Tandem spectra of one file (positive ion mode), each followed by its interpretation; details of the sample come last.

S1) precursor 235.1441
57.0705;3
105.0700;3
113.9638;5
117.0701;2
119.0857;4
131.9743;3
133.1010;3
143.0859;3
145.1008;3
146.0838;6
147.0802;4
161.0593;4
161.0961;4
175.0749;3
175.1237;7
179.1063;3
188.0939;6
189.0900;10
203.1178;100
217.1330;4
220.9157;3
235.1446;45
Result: Composition C13H19N2O2+; not identified further. (p = 0.96). Observed at 2.3 min.
Peak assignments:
  119.0857 C9H11+ (C4H8N2O2 lost)
  147.0802 C10H11O+ (C3H8N2O lost)
  161.0593 C10H9O2+ (C3H10N2 lost)
  175.1237 C11H15N2+ (C2H4O2 lost)
  203.1178 C12H15N2O+ (CH4O lost)
  235.1446 precursor

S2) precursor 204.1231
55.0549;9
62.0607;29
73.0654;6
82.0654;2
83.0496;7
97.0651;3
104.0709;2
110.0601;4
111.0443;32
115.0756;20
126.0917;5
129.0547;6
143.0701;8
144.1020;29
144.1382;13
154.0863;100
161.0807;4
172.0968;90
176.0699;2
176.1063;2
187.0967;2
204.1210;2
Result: Composition C9H18NO4+; not identified further. (p = 1.00). Observed at 2.1 min.
Peak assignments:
  55.0549 C4H7+ (C5H11NO4 lost)
  62.0607 C2H8NO+ (C7H10O3 lost)
  73.0654 C4H9O+ (C5H9NO3 lost)
  83.0496 C5H7O+ (C4H11NO3 lost)
  110.0601 C6H8NO+ (C3H10O3 lost)
  111.0443 C6H7O2+ (C3H11NO2 lost)
  115.0756 C6H11O2+ (C3H7NO2 lost)
  126.0917 C7H12NO+ (C2H6O3 lost)
  129.0547 C6H9O3+ (C3H9NO lost)
  143.0701 C7H11O3+ (C2H7NO lost)
  144.1020 C7H14NO2+ (C2H4O2 lost)
  154.0863 C8H12NO2+ (CH6O2 lost)
  161.0807 C7H13O4+ (C2H5N lost)
  172.0968 C8H14NO3+ (CH4O lost)

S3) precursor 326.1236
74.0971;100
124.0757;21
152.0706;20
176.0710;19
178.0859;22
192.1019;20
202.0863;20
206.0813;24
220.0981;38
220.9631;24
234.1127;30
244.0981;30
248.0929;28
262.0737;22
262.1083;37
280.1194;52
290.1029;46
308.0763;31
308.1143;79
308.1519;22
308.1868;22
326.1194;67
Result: C15H20NO7+; most likely C15H19NO7 as [M+H]+. No structure assigned. (p = 0.86). Observed at 2.1 min.
Peak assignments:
  74.0971 C4H12N+
  124.0757 C7H10NO+
  152.0706 C8H10NO2+ (C7H10O5 lost)
  176.0710 C10H10NO2+ (C5H10O5 lost)
  178.0859 C10H12NO2+ (C5H8O5 lost)
  192.1019 C11H14NO2+ (C4H6O5 lost)
  202.0863 C12H12NO2+ (C3H8O5 lost)
  206.0813 C11H12NO3+ (C4H8O4 lost)
  220.0981 C12H14NO3+ (C3H6O4 lost)
  234.1127 C13H16NO3+ (C2H4O4 lost)
  244.0981 C14H14NO3+ (CH6O4 lost)
  248.0929 C13H14NO4+ (C2H6O3 lost)
  262.1083 C14H16NO4+ (CH2O2 + H2O lost)
  280.1194 C14H18NO5+ (CH2O2 lost)
  290.1029 C15H16NO5+ (2 H2O lost)
  308.1143 C15H18NO6+ (H2O lost)

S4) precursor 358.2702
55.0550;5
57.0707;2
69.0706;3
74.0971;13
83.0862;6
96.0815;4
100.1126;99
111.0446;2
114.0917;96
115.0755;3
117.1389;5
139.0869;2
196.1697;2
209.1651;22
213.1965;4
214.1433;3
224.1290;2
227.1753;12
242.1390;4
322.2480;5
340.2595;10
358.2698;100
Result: C18H36N3O4+; most likely C18H35N3O4 as [M+H]+. No structure assigned. Likely class: Fatty Acyls. (p = 0.97). Observed at 2.3 min.
Structure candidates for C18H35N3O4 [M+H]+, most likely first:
  6-[6-(6-aminohexanoylamino)hexanoylamino]hexanoic acid, NCCCCCC(=O)NCCCCCC(=O)NCCCCCC(=O)O, p=6%
  NCCCCCCNC(=O)CCCCC(=O)NCCCCCC(=O)O (in silico), p=5%
  not listed, p=89%
Peak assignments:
  55.0550 C4H7+
  74.0971 C4H12N+
  83.0862 C6H11+
  100.1126 C6H14N+
  114.0917 C6H12NO+
  117.1389 C6H17N2+
  209.1651 C12H21N2O+ (C6H15NO3 lost)
  213.1965 C12H25N2O+ (C6H11NO3 lost)
  227.1753 C12H23N2O2+ (C6H13NO2 lost)
  242.1390 C12H20NO4+ (C6H16N2 lost)
  340.2595 C18H34N3O3+ (H2O lost)
  358.2698 precursor

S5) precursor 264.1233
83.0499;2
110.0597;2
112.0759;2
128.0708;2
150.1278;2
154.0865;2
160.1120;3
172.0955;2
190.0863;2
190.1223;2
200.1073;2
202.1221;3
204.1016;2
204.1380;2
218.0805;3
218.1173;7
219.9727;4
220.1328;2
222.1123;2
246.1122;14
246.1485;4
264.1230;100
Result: Composition C14H18NO4+; not identified further. (p = 0.98). Observed at 1.3 min.
Peak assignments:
  83.0499 C5H7O+ (C9H11NO3 lost)
  110.0597 C6H8NO+ (C8H10O3 lost)
  112.0759 C6H10NO+ (C8H8O3 lost)
  128.0708 C6H10NO2+ (C8H8O2 lost)
  150.1278 C10H16N+ (C4H2O4 lost)
  154.0865 C8H12NO2+ (C6H6O2 lost)
  160.1120 C11H14N+ (C3H4O4 lost)
  190.0863 C11H12NO2+ (C3H6O2 lost)
  190.1223 C12H16NO+ (C2H2O3 lost)
  200.1073 C13H14NO+ (CH2O2 + H2O lost)
  204.1016 C12H14NO2+ (C2H4O2 lost)
  218.1173 C13H16NO2+ (CH2O2 lost)
  222.1123 C12H16NO3+ (C2H2O lost)
  246.1122 C14H16NO3+ (H2O lost)
  264.1230 precursor

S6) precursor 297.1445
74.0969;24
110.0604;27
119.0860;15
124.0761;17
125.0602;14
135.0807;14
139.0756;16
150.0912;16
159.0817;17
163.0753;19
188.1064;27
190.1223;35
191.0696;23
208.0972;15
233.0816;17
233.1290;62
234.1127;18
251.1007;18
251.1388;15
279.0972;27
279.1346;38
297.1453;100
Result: Composition C14H21N2O5+; not identified further. (p = 0.97). Observed at 2.1 min.
Peak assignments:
  74.0969 C4H12N+
  110.0604 C6H8NO+ (C8H13NO4 lost)
  119.0860 C9H11+ (C5H10N2O5 lost)
  124.0761 C7H10NO+ (C7H11NO4 lost)
  125.0602 C7H9O2+ (C7H12N2O3 lost)
  135.0807 C9H11O+ (C5H10N2O4 lost)
  139.0756 C8H11O2+ (C6H10N2O3 lost)
  150.0912 C9H12NO+ (C5H9NO4 lost)
  159.0817 C11H11O+ (C3H10N2O4 lost)
  163.0753 C10H11O2+ (C4H10N2O3 lost)
  190.1223 C12H16NO+ (C2H5NO4 lost)
  208.0972 C11H14NO3+ (C3H7NO2 lost)
  233.0816 C13H13O4+ (CH8N2O lost)
  233.1290 C13H17N2O2+ (CH2O2 + H2O lost)
  234.1127 C13H16NO3+ (CH5NO2 lost)
  251.1388 C13H19N2O3+ (CH2O2 lost)
  279.1346 C14H19N2O4+ (H2O lost)
  297.1453 precursor

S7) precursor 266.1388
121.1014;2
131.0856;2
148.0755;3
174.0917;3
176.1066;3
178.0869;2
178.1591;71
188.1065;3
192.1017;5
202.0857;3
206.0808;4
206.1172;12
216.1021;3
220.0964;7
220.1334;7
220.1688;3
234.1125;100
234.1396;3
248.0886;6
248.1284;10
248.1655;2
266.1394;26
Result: Composition C14H20NO4+; not identified further. (p = 1.00). Observed at 2.2 min.
Peak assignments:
  178.1591 C12H20N+ (C2O4 lost)
  192.1017 C11H14NO2+ (C3H6O2 lost)
  206.1172 C12H16NO2+ (C2H4O2 lost)
  220.1334 C13H18NO2+ (CH2O2 lost)
  234.1125 C13H16NO3+ (CH4O lost)
  248.1284 C14H18NO3+ (H2O lost)
  266.1394 precursor

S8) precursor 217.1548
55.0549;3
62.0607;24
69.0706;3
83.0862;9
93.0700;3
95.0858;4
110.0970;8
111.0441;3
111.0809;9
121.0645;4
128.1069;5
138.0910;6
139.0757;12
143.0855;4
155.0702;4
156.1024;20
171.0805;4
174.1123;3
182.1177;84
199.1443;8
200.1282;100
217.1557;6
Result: C10H21N2O3+; most likely C10H20N2O3 as [M+H]+. No structure assigned. (p = 0.94). Observed at 1.6 min.
Structure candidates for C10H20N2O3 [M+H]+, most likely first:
  N'-(2-hydroxyethyl)octanediamide, NC(=O)CCCCCCC(=O)NCCO, p=10%
  not listed, p=90%
Peak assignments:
  62.0607 C2H8NO+ (C8H13NO2 lost)
  83.0862 C6H11+ (C4H10N2O3 lost)
  110.0970 C7H12N+ (C3H9NO3 lost)
  111.0809 C7H11O+ (C3H10N2O2 lost)
  128.1069 C7H14NO+ (C3H7NO2 lost)
  138.0910 C8H12NO+ (C2H9NO2 lost)
  139.0757 C8H11O2+ (C2H10N2O lost)
  156.1024 C8H14NO2+ (C2H7NO lost)
  182.1177 C10H16NO2+ (H2O + NH3 lost)
  199.1443 C10H19N2O2+ (H2O lost)
  200.1282 C10H18NO3+ (NH3 lost)
  217.1557 precursor

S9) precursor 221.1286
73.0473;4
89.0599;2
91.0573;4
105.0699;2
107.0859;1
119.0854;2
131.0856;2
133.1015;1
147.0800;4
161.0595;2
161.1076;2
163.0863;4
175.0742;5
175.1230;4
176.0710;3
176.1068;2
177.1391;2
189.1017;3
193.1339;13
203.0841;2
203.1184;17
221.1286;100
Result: Composition C12H17N2O2+; not identified further. (p = 0.98). Observed at 1.7 min.
Peak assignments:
  105.0699 C8H9+ (C4H8N2O2 lost)
  107.0859 C8H11+ (C4H6N2O2 lost)
  119.0854 C9H11+ (C3H6N2O2 lost)
  131.0856 C10H11+ (C2H6N2O2 lost)
  133.1015 C10H13+ (C2H4N2O2 lost)
  147.0800 C10H11O+ (C2H6N2O lost)
  161.0595 C10H9O2+ (C2H8N2 lost)
  161.1076 C10H13N2+ (C2H4O2 lost)
  163.0863 C9H11N2O+ (C3H6O lost)
  175.1230 C11H15N2+ (CH2O2 lost)
  176.0710 C10H10NO2+ (C2H7N lost)
  176.1068 C11H14NO+ (CH3NO lost)
  177.1391 C11H17N2+ (CO2 lost)
  193.1339 C11H17N2O+ (CO lost)
  203.1184 C12H15N2O+ (H2O lost)
  221.1286 precursor

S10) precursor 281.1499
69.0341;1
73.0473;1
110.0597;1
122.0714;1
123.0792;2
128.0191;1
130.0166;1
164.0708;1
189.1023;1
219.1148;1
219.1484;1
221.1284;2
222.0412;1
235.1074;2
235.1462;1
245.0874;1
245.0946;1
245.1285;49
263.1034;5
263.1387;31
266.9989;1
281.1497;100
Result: Composition C14H21N2O4+; not identified further. (p = 0.99). Observed at 1.2 min.
Structure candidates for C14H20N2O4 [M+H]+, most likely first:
  NCCCC(NC(Cc1ccccc1)C(=O)O)C(=O)O, p=16%
  2,5-bis(propylamino)terephthalic acid, CCCNc1cc(C(=O)O)c(NCCC)cc1C(=O)O, p=9%
  not listed, p=75%
Peak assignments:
  245.1285 C14H17N2O2+ (2 H2O lost)
  281.1497 precursor

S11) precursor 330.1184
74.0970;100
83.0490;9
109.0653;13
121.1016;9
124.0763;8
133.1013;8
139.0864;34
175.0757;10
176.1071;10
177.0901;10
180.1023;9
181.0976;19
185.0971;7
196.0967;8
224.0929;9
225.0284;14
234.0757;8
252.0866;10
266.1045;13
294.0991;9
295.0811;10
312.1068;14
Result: Composition C14H20NO8+; not identified further. Another ion of the same compound would help confirm this. (p = 0.92). Observed at 2.1 min.
Peak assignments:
  74.0970 C4H12N+
  83.0490 C5H7O+
  109.0653 C7H9O+
  121.1016 C9H13+
  124.0763 C7H10NO+
  133.1013 C10H13+ (C4H7NO8 lost)
  175.0757 C11H11O2+ (C3H9NO6 lost)
  176.1071 C11H14NO+ (C3H6O7 lost)
  180.1023 C10H14NO2+ (C4H6O6 lost)
  185.0971 C13H13O+ (CH7NO7 lost)
  196.0967 C10H14NO3+ (C4H6O5 lost)
  224.0929 C11H14NO4+ (C3H6O4 lost)
  225.0284 C9H7NO6+•
  252.0866 C12H14NO5+ (C2H6O3 lost)
  295.0811 C14H15O7+ (H2O + NH3 lost)

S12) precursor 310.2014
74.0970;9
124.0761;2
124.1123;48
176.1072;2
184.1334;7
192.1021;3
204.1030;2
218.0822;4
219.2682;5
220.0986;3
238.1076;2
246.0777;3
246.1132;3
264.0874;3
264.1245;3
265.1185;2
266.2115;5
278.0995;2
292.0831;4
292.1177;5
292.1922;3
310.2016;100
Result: Composition C17H28NO4+; not identified further. (p = 0.98). Observed at 1.7 min.
Peak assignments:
  74.0970 C4H12N+
  124.0761 C7H10NO+ (C10H18O3 lost)
  124.1123 C8H14N+ (C9H14O4 lost)
  176.1072 C11H14NO+ (C6H14O3 lost)
  184.1334 C10H18NO2+ (C7H10O2 lost)
  192.1021 C11H14NO2+ (C6H14O2 lost)
  238.1076 C12H16NO4+ (C5H12 lost)
  266.2115 C16H28NO2+ (CO2 lost)
  292.1922 C17H26NO3+ (H2O lost)
  310.2016 precursor

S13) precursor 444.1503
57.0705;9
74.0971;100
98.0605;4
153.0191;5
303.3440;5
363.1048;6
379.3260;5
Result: Formula only (level 4): ion C19H26NO11+; adduct uncertain. Observed at 2.0 min.
Peak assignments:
  57.0705 C4H9+
  153.0191 C7H5O4+

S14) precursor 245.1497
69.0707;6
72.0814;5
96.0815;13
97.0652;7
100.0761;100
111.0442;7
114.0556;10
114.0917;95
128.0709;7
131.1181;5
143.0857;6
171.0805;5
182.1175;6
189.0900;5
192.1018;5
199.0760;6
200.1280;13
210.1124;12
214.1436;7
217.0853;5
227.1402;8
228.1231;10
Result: Composition C11H21N2O4+; not identified further. (p = 0.94). Observed at 1.8 min.
Peak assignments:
  69.0707 C5H9+ (C6H12N2O4 lost)
  72.0814 C4H10N+ (C7H11NO4 lost)
  96.0815 C6H10N+ (C5H11NO4 lost)
  97.0652 C6H9O+ (C5H12N2O3 lost)
  100.0761 C5H10NO+ (C6H11NO3 lost)
  111.0442 C6H7O2+ (C5H14N2O2 lost)
  114.0556 C5H8NO2+ (C6H13NO2 lost)
  114.0917 C6H12NO+ (C5H9NO3 lost)
  128.0709 C6H10NO2+ (C5H11NO2 lost)
  131.1181 C6H15N2O+ (C5H6O3 lost)
  182.1175 C10H16NO2+ (CH5NO2 lost)
  192.1018 C11H14NO2+ (2 H2O + NH3 lost)
  200.1280 C10H18NO3+ (CH3NO lost)
  210.1124 C11H16NO3+ (H2O + NH3 lost)
  227.1402 C11H19N2O3+ (H2O lost)
  228.1231 C11H18NO4+ (NH3 lost)

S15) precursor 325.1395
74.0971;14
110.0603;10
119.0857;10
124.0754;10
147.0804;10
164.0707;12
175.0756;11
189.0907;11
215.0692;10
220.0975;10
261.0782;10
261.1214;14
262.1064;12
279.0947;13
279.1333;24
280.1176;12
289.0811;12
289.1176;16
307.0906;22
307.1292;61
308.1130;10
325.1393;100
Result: Composition C15H21N2O6+; not identified further. (p = 0.97). Observed at 1.7 min.
Peak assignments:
  74.0971 C4H12N+
  110.0603 C6H8NO+
  119.0857 C9H11+
  124.0754 C7H10NO+
  147.0804 C10H11O+ (C5H10N2O5 lost)
  164.0707 C9H10NO2+ (C6H11NO4 lost)
  175.0756 C11H11O2+ (C4H10N2O4 lost)
  189.0907 C12H13O2+ (C3H8N2O4 lost)
  220.0975 C12H14NO3+ (C3H7NO3 lost)
  307.1292 C15H19N2O5+ (H2O lost)
  308.1130 C15H18NO6+ (NH3 lost)
  325.1393 precursor

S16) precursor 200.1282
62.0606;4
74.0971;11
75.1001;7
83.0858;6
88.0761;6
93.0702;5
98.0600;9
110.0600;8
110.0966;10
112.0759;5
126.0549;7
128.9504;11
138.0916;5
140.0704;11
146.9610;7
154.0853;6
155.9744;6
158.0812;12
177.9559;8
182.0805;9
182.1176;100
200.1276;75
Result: Composition C10H18NO3+; not identified further. (p = 0.96). Observed at 1.6 min.
Structure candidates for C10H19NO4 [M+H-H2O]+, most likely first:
  O=C(O)CCCCCCC(=O)NCCO (in silico), p=8%
  NCCOC(=O)CCCCCCC(=O)O (in silico), p=3%
  not listed, p=89%
Peak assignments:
  62.0606 C2H8NO+ (C8H10O2 lost)
  74.0971 C4H12N+ (C6H6O3 lost)
  83.0858 C6H11+ (C4H7NO3 lost)
  88.0761 C4H10NO+ (C6H8O2 lost)
  93.0702 C7H9+ (C3H9NO3 lost)
  98.0600 C5H8NO+ (C5H10O2 lost)
  110.0600 C6H8NO+ (C4H10O2 lost)
  110.0966 C7H12N+ (C3H6O3 lost)
  112.0759 C6H10NO+ (C4H8O2 lost)
  126.0549 C6H8NO2+ (C4H10O lost)
  138.0916 C8H12NO+ (C2H6O2 lost)
  140.0704 C7H10NO2+ (C3H8O lost)
  158.0812 C7H12NO3+ (C3H6 lost)
  182.1176 C10H16NO2+ (H2O lost)
  200.1276 precursor

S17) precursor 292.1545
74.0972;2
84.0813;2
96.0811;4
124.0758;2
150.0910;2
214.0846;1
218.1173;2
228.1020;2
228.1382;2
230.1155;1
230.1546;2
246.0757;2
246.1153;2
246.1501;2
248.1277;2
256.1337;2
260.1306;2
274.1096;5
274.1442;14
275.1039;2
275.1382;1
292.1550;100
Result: Composition C16H22NO4+; not identified further. (p = 0.97). Observed at 1.5 min.
Peak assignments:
  74.0972 C4H12N+
  84.0813 C5H10N+
  96.0811 C6H10N+ (C10H12O4 lost)
  124.0758 C7H10NO+ (C9H12O3 lost)
  150.0910 C9H12NO+ (C7H10O3 lost)
  218.1173 C13H16NO2+ (C3H6O2 lost)
  228.1020 C14H14NO2+ (C2H8O2 lost)
  228.1382 C15H18NO+ (CH2O2 + H2O lost)
  230.1546 C15H20NO+ (CH2O3 lost)
  246.1501 C15H20NO2+ (CH2O2 lost)
  256.1337 C16H18NO2+ (2 H2O lost)
  274.1442 C16H20NO3+ (H2O lost)
  292.1550 precursor

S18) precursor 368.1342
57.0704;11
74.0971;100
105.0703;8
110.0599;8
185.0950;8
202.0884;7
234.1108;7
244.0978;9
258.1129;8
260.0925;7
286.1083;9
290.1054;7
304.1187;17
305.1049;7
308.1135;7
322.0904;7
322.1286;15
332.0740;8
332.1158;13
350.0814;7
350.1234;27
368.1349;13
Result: C17H22NO8+; most likely C17H21NO8 as [M+H]+. No structure assigned. (p = 0.84). Observed at 2.4 min.
Peak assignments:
  57.0704 C4H9+
  74.0971 C4H12N+
  105.0703 C8H9+
  110.0599 C6H8NO+
  244.0978 C14H14NO3+ (C3H8O5 lost)
  258.1129 C15H16NO3+ (C2H6O5 lost)
  260.0925 C14H14NO4+ (C3H8O4 lost)
  286.1083 C16H16NO4+ (CH6O4 lost)
  304.1187 C16H18NO5+ (CH2O2 + H2O lost)
  308.1135 C15H18NO6+ (C2H4O2 lost)
  322.1286 C16H20NO6+ (CH2O2 lost)
  350.1234 C17H20NO7+ (H2O lost)
  368.1349 precursor

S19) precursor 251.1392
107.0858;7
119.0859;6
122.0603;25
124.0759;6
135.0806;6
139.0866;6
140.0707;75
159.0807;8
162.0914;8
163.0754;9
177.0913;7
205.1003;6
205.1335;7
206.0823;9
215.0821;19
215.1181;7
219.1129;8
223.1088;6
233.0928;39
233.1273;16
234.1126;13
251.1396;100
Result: Composition C13H19N2O3+; not identified further. (p = 0.99). Observed at 1.9 min.
Peak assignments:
  107.0858 C8H11+ (C5H8N2O3 lost)
  119.0859 C9H11+ (C4H8N2O3 lost)
  122.0603 C7H8NO+ (C6H11NO2 lost)
  124.0759 C7H10NO+ (C6H9NO2 lost)
  135.0806 C9H11O+ (C4H8N2O2 lost)
  139.0866 C7H11N2O+ (C6H8O2 lost)
  140.0707 C7H10NO2+ (C6H9NO lost)
  159.0807 C11H11O+ (C2H8N2O2 lost)
  162.0914 C10H12NO+ (C3H7NO2 lost)
  163.0754 C10H11O2+ (C3H8N2O lost)
  177.0913 C11H13O2+ (C2H6N2O lost)
  205.1335 C12H17N2O+ (CH2O2 lost)
  206.0823 C11H12NO3+ (C2H7N lost)
  215.1181 C13H15N2O+ (2 H2O lost)
  219.1129 C12H15N2O2+ (CH4O lost)
  223.1088 C11H15N2O3+ (C2H4 lost)
  234.1126 C13H16NO3+ (NH3 lost)
  251.1396 precursor

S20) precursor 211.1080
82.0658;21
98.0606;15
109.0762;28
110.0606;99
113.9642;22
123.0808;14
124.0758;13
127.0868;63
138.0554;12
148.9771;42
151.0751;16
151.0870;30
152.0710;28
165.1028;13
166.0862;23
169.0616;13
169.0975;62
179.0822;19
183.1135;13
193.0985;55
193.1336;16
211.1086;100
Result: Composition C10H15N2O3+; not identified further. (p = 0.98). Observed at 1.2 min.
Peak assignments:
  82.0658 C5H8N+ (C5H7NO3 lost)
  98.0606 C5H8NO+ (C5H7NO2 lost)
  109.0762 C6H9N2+ (C4H6O3 lost)
  110.0606 C6H8NO+ (C4H7NO2 lost)
  123.0808 C8H11O+ (C2H4N2O2 lost)
  124.0758 C7H10NO+ (C3H5NO2 lost)
  127.0868 C6H11N2O+ (C4H4O2 lost)
  138.0554 C7H8NO2+ (C3H7NO lost)
  151.0751 C9H11O2+ (CH4N2O lost)
  151.0870 C8H11N2O+ (C2H4O2 lost)
  152.0710 C8H10NO2+ (C2H5NO lost)
  165.1028 C9H13N2O+ (CH2O2 lost)
  166.0862 C9H12NO2+ (CH3NO lost)
  169.0616 C7H9N2O3+ (C3H6 lost)
  169.0975 C8H13N2O2+ (C2H2O lost)
  179.0822 C9H11N2O2+ (CH4O lost)
  183.1135 C9H15N2O2+ (CO lost)
  193.0985 C10H13N2O2+ (H2O lost)
  211.1086 precursor

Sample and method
Source given for the study: environmental samples
MS platform: Q Exactive
Time: start (T0)
Method: LC-MS/MS positive mode, Q Exactive
Depth: 125m
Setting: shipboard incubation experiment
Material: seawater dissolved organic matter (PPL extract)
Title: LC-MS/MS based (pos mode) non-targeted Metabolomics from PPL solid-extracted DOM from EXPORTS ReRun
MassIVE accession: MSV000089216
